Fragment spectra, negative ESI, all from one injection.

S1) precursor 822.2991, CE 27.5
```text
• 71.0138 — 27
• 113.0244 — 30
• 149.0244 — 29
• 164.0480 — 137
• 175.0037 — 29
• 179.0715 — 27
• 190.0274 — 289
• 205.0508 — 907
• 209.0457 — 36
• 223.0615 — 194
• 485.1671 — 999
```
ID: Not annotated.

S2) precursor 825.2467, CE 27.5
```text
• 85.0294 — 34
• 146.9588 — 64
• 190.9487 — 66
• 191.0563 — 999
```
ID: No confident match or formula.

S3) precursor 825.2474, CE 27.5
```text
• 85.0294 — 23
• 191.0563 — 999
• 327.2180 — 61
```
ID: No annotation.

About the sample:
Organism listed for the study: Coptis chinensis
Mass spectrometer: Q Exactive
Study: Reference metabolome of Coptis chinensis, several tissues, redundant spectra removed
